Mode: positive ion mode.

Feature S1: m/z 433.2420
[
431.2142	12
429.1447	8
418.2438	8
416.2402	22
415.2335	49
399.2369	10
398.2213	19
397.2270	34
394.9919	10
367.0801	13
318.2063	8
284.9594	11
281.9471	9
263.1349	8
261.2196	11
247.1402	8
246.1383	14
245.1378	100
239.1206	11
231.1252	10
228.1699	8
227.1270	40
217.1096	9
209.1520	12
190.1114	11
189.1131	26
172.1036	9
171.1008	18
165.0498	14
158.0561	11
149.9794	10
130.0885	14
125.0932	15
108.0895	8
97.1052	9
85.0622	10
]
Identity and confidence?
Best ion formula, uncertain: C21H37O9+. It comes off at 264 s.
Peak assignments: 415.2335 C21H35O8+ (loss of H2O); 261.2196 C18H29O+; 245.1378 C12H21O5+; 227.1270 C12H19O4+; 209.1520 C13H21O2+; 189.1131 C9H17O4+; 171.1008 C9H15O3+

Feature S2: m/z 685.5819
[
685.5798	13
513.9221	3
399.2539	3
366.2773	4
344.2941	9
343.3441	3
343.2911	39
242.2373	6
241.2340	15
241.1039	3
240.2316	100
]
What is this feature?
The ion is C38H77N4O6+. It comes off at 285 s.
Peak assignments: 685.5798 C38H77N4O6+ (precursor); 240.2316 C15H30NO+
Structure candidates for C19H38N2O3 [2M+H]+, most likely first: Lauramidopropyl betaine, CCCCCCCCCCCC(=O)NCCC[N+](C)(C)CC(=O)[O-], p=0.30; other, p=0.70

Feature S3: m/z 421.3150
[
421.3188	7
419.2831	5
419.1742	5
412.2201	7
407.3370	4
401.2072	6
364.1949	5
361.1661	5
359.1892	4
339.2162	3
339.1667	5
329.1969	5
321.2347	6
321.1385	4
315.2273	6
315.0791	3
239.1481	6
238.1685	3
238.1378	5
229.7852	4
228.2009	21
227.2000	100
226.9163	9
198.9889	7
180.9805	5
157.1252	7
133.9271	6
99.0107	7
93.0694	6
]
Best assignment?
The ion is C22H45O7+. Another ion of the same compound would help confirm this. It comes off at 395 s.
Peak assignments: 421.3188 C22H45O7+ (precursor); 239.1481 C10H23O6+; 227.2000 C14H27O2+; 93.0694 C7H9+

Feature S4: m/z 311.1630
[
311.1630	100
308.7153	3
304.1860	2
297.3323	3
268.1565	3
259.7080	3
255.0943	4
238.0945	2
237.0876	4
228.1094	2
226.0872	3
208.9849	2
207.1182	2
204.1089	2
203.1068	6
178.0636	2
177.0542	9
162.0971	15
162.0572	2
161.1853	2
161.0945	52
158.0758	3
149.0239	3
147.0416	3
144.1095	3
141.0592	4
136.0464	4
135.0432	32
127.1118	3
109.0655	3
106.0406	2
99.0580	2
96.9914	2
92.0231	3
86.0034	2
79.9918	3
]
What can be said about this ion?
Best structure, with high confidence: Avobenzone, COc1ccc(C(=O)CC(=O)c2ccc(C(C)(C)C)cc2)cc1 (C20H22O3, [M+H]+). Likely class: Linear 1,3-diarylpropanoids. It comes off at 444 s.
Peak assignments: 311.1630 C20H23O3+ (precursor); 207.1182 C16H15+; 203.1068 C13H15O2+ (*C(=O)CC(=O)c1ccc(C(C)(C)C)cc1); 177.0542 C10H9O3+ (*C(=O)CC(=O)c1ccc(OC)cc1); 161.0945 C11H13O+ (*C(=O)c1ccc(C(C)(C)C)cc1); 149.0239 C8H5O3+; 135.0432 C8H7O2+ methylenedioxybenzyl or methoxybenzoyl; 127.1118 C8H15O+; 109.0655 C7H9O+ (*c1ccc(OC)cc1)
Structure candidates for C20H22O3 [M+H]+, most likely first: Avobenzone, COc1ccc(C(=O)CC(=O)c2ccc(C(C)(C)C)cc2)cc1, p=0.92; other, p=0.08

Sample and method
Source: Homo sapiens
Mass spectrometer: maXis
Method: C18 positive ESI, maXis Q-TOF
Material: skin swab, Face
Clinical group: healthy
Treatment: personal products before study
Time: week 0
Title: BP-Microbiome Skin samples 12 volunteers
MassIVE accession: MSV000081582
